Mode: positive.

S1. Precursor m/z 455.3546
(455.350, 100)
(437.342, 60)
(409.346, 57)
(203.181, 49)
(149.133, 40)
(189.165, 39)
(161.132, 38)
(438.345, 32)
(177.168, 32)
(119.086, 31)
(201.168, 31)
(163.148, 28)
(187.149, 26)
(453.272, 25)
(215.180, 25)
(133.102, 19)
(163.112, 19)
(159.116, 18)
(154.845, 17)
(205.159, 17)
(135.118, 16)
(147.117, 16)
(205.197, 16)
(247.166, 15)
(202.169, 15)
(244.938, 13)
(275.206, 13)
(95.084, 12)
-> Composition C30H47O3+; not identified further. (p = 1.00). tR 9.7 min.
Fragment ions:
- 119.086 = C9H11+
- 133.102 = C10H13+
- 135.118 = C10H15+
- 147.117 = C11H15+
- 149.133 = C11H17+
- 159.116 = C12H15+
- 161.132 = C12H17+
- 163.112 = C11H15O+
- 163.148 = C12H19+
- 187.149 = C14H19+
- 189.165 = C14H21+
- 203.181 = C15H23+
- 205.159 = C14H21O+
- 205.197 = C15H25+
- 215.180 = C16H23+
- 409.346 = C29H45O+
- 437.342 = C30H45O2+
- 455.350 = C30H47O3+ (precursor)
Chance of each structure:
- Hederagenin, CC1(C)CCC2(C(=O)O)CCC3(C)C(=CCC4C5(C)CCC(O)C(C)(CO)C5CCC43C)C2C1 as [M+H-H2O]+ 0.30
- Betulonic acid, C=C(C)C1CCC2(C(=O)O)CCC3(C)C(CCC4C5(C)CCC(=O)C(C)(C)C5CCC43C)C12 as [M+H]+ 0.20
- Ursonic acid, CC1CCC2(C(=O)O)CCC3(C)C(=CCC4C5(C)CCC(=O)C(C)(C)C5CCC43C)C2C1C as [M+H]+ 0.08
- CC1(C)CCC23CCC4(C)C(CCC5C6(C)CCC(=O)C(C)(C)C6CCC54C)C2C1OC3=O as [M+H]+ 0.08
- oleanonic acid, CC1(C)CCC2(C(=O)O)CCC3(C)C(=CCC4C5(C)CCC(=O)C(C)(C)C5CCC43C)C2C1 as [M+H]+ 0.05
- not listed 0.29

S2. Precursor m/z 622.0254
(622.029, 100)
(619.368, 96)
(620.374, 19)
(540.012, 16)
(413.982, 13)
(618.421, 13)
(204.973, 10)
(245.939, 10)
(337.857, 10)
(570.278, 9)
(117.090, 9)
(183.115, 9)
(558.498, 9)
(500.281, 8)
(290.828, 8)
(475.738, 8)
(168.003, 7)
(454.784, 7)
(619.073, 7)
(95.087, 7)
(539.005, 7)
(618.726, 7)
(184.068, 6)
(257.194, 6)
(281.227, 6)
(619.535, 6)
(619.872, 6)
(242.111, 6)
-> Unknown. tR 12.8 min.

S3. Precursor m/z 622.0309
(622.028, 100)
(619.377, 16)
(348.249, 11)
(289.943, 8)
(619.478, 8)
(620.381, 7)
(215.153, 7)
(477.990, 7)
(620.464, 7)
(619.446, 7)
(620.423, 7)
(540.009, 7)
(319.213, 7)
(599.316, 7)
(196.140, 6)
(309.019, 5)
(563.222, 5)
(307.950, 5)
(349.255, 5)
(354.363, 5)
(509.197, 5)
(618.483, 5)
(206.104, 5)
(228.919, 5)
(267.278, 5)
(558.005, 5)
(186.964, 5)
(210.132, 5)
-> No annotation. tR 11.5 min.

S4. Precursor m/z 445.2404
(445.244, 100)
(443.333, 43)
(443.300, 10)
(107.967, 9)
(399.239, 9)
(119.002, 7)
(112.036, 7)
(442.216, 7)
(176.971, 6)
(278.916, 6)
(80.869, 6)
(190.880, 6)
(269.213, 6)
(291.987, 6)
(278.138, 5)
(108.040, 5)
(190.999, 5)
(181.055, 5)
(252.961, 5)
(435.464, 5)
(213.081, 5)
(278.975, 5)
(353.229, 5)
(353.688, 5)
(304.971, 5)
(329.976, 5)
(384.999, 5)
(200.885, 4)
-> Unassigned. tR 13.5 min.

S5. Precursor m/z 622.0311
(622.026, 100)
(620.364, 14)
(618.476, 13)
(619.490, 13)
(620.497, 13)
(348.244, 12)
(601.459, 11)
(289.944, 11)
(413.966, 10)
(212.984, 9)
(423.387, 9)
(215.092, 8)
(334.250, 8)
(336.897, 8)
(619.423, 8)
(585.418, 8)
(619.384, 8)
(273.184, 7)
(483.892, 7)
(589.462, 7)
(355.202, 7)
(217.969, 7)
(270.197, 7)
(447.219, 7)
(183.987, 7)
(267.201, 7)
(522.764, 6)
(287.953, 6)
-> No confident match or formula. tR 10.7 min.

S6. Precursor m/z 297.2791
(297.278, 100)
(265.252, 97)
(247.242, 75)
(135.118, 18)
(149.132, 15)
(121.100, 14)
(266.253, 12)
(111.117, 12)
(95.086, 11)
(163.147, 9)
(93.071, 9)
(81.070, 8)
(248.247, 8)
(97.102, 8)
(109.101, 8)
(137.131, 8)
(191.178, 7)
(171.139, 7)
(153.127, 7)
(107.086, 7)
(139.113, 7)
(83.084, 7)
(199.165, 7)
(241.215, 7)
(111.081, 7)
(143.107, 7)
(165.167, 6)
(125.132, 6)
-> Composition C19H37O2+; not identified further. (p = 1.00). tR 9.7 min.
Fragment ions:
- 81.070 = C6H9+
- 93.071 = C7H9+
- 95.086 = C7H11+
- 97.102 = C7H13+
- 107.086 = C8H11+
- 109.101 = C8H13+
- 111.081 = C7H11O+
- 111.117 = C8H15+
- 121.100 = C9H13+
- 125.132 = C9H17+
- 135.118 = C10H15+
- 139.113 = C9H15O+
- 143.107 = C8H15O2+
- 149.132 = C11H17+
- 153.127 = C10H17O+
- 163.147 = C12H19+
- 171.139 = C10H19O2+
- 241.215 = C15H29O2+
- 247.242 = C18H31+
- 265.252 = C18H33O+
- 297.278 = C19H37O2+ (precursor)

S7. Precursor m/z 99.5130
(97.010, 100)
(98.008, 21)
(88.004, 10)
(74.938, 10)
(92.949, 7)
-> Unknown. tR 12.4 min.

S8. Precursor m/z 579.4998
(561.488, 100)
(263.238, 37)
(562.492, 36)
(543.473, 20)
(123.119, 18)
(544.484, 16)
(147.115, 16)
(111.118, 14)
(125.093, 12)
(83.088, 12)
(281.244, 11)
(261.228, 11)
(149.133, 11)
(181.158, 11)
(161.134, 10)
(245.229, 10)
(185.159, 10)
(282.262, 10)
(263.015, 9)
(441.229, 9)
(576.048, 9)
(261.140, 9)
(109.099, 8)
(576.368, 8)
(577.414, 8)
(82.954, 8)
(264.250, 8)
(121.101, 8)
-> Composition C36H67O5+; not identified further. (p = 0.95). tR 12.2 min.
Fragment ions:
- 121.101 = C9H13+
- 149.133 = C11H17+
- 161.134 = C12H17+
- 181.158 = C12H21O+
- 245.229 = C18H29+
- 263.238 = C18H31O+
- 561.488 = C36H65O4+

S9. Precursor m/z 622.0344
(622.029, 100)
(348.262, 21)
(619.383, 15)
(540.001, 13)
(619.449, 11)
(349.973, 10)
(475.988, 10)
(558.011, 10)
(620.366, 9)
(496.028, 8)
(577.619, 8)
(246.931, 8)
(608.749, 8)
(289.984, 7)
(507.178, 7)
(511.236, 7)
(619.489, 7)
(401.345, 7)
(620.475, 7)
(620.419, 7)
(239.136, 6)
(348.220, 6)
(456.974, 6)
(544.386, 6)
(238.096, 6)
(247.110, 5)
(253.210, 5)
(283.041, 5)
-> No annotation. tR 10.9 min.

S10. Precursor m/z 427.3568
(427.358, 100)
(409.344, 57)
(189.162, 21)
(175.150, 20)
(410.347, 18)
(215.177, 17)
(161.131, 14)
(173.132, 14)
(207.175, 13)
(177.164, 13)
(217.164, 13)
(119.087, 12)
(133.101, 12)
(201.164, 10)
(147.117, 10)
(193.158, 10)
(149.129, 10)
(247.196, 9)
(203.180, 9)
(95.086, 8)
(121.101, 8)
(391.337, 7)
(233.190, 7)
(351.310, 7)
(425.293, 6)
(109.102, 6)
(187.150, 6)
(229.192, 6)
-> Composition C29H47O2+; not identified further. (p = 0.93). tR 9.7 min.
Fragment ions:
- 95.086 = C7H11+
- 109.102 = C8H13+
- 119.087 = C9H11+
- 121.101 = C9H13+
- 133.101 = C10H13+
- 147.117 = C11H15+
- 173.132 = C13H17+
- 177.164 = C13H21+
- 187.150 = C14H19+
- 193.158 = C13H21O+
- 201.164 = C15H21+
- 203.180 = C15H23+
- 207.175 = C14H23O+
- 233.190 = C16H25O+
- 391.337 = C29H43+
- 409.344 = C29H45O+
- 427.358 = C29H47O2+ (precursor)

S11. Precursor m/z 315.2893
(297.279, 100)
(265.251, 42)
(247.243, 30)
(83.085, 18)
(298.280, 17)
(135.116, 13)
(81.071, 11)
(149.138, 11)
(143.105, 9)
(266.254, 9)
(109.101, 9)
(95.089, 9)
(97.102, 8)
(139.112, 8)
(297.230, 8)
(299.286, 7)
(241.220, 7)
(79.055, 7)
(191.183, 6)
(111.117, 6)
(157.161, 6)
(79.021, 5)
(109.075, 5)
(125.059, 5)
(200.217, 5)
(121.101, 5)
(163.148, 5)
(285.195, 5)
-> Likely formula C19H38O3 ([M+H]+, ion C19H39O3+). (p = 0.95). tR 9.6 min.
Fragment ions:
- 79.055 = C6H7+
- 83.085 = C6H11+
- 97.102 = C7H13+
- 109.101 = C8H13+
- 111.117 = C8H15+
- 121.101 = C9H13+
- 135.116 = C10H15+
- 139.112 = C9H15O+
- 163.148 = C12H19+
- 247.243 = C18H31+
- 265.251 = C18H33O+
- 297.279 = C19H37O2+

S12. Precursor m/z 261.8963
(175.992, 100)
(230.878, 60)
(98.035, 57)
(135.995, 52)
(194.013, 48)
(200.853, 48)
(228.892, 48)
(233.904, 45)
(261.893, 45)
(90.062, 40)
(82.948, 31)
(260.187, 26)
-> Unknown. tR 12.8 min.

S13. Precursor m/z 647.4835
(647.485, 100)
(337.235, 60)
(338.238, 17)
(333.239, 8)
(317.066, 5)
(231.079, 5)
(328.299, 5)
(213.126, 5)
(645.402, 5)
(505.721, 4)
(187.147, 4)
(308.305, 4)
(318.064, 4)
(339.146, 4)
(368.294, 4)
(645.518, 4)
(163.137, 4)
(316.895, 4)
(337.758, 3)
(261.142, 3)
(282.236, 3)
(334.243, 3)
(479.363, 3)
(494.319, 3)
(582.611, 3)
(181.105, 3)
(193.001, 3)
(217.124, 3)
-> No confident match or formula. tR 10.2 min.

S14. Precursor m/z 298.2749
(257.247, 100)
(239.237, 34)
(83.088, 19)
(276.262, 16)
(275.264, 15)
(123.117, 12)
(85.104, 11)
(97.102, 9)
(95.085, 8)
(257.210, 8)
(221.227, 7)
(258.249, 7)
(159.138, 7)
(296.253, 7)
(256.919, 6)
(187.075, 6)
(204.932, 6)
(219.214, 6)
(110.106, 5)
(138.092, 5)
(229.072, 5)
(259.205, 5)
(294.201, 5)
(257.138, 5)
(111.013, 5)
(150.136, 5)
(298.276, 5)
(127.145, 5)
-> Composition C18H36NO2+; not identified further. (p = 0.94). tR 10.1 min.
Fragment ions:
- 95.085 = C7H11+
- 97.102 = C7H13+
- 123.117 = C9H15+
- 138.092 = C8H12NO+
- 159.138 = C9H19O2+
- 221.227 = C16H29+
- 239.237 = C16H31O+
- 257.247 = C16H33O2+
- 298.276 = C18H36NO2+ (precursor)

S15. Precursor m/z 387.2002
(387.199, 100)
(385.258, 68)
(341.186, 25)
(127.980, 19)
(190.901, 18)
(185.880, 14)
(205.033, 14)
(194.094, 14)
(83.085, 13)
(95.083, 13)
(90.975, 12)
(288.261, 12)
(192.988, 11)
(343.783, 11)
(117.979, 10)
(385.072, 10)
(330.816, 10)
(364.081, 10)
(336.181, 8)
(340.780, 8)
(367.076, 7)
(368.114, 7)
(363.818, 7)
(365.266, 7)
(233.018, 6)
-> Not annotated. tR 12.7 min.

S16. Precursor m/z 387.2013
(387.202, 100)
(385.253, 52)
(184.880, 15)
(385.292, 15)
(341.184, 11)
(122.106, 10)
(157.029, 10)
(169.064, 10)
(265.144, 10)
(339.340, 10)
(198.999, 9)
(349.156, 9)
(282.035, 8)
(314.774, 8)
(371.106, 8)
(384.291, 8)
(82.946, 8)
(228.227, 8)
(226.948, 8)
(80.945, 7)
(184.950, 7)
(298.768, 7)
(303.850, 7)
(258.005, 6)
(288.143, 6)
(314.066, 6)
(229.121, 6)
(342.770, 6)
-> No confident match or formula. tR 13.1 min.

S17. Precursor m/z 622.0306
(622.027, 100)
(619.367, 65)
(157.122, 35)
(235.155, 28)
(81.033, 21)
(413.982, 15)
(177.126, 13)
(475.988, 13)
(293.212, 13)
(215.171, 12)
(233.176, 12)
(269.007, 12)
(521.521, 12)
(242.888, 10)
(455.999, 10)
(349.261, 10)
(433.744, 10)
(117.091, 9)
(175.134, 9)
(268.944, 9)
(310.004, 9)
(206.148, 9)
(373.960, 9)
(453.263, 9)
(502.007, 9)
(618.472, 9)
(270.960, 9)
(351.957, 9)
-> Unknown. tR 11.5 min.

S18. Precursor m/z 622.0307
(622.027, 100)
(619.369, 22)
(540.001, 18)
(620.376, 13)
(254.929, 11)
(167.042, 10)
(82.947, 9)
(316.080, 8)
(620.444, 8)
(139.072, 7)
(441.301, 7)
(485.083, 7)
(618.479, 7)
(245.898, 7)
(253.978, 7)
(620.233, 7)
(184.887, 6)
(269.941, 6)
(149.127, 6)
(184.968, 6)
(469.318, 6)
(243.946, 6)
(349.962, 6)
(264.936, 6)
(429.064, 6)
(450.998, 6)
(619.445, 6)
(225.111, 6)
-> Unassigned. tR 12.1 min.

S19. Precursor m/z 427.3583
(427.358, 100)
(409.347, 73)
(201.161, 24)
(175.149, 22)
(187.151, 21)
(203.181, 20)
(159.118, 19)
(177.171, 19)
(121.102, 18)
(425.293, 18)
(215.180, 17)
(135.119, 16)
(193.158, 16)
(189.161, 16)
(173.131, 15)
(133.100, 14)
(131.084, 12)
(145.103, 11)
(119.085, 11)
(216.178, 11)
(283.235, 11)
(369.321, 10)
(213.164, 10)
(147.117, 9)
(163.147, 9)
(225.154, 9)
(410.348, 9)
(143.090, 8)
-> Composition C29H47O2+; not identified further. (p = 0.94). tR 9.7 min.
Fragment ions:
- 119.085 = C9H11+
- 121.102 = C9H13+
- 131.084 = C10H11+
- 145.103 = C11H13+
- 147.117 = C11H15+
- 159.118 = C12H15+
- 163.147 = C12H19+
- 175.149 = C13H19+
- 193.158 = C13H21O+
- 203.181 = C15H23+
- 213.164 = C16H21+
- 215.180 = C16H23+
- 409.347 = C29H45O+
- 427.358 = C29H47O2+ (precursor)

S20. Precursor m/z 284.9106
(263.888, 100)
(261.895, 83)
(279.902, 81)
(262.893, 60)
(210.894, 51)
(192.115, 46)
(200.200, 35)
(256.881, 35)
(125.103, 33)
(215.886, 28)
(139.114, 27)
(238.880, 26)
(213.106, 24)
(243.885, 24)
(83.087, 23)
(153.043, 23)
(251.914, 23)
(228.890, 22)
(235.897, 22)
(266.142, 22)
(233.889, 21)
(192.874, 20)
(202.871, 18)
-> Not annotated. tR 11.3 min.

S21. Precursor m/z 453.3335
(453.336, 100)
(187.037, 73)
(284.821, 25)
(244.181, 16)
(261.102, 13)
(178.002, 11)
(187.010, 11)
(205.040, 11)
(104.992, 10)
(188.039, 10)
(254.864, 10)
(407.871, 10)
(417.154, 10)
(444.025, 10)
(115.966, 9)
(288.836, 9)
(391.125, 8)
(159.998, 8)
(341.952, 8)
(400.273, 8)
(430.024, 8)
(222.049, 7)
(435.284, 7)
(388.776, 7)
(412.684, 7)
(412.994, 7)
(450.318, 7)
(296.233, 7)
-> Not annotated. tR 12.7 min.

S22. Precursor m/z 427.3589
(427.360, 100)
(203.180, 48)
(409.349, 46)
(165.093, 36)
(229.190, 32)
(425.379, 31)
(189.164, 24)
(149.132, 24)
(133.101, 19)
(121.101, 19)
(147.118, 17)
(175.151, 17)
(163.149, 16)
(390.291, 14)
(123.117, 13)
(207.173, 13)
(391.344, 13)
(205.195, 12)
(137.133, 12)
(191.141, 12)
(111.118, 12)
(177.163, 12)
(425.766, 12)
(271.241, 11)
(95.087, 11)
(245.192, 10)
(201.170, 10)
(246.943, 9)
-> Composition C29H47O2+; not identified further. (p = 0.91). tR 9.9 min.
Fragment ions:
- 111.118 = C8H15+
- 121.101 = C9H13+
- 123.117 = C9H15+
- 133.101 = C10H13+
- 137.133 = C10H17+
- 147.118 = C11H15+
- 149.132 = C11H17+
- 163.149 = C12H19+
- 165.093 = C10H13O2+
- 177.163 = C13H21+
- 189.164 = C14H21+
- 203.180 = C15H23+
- 205.195 = C15H25+
- 245.192 = C17H25O+
- 271.241 = C20H31+
- 409.349 = C29H45O+
- 427.360 = C29H47O2+ (precursor)

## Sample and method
Species: Mus musculus
MS platform: Bruker impact HD (Q-TOF)
Preparation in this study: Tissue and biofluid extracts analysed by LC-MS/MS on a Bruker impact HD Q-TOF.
Treatment: poly(I:C) (maternal immune stimulation)
Time: embryonic day 17.5
Title: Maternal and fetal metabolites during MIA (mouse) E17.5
Keywords: Microbiome, pregnancy, fetomaternal
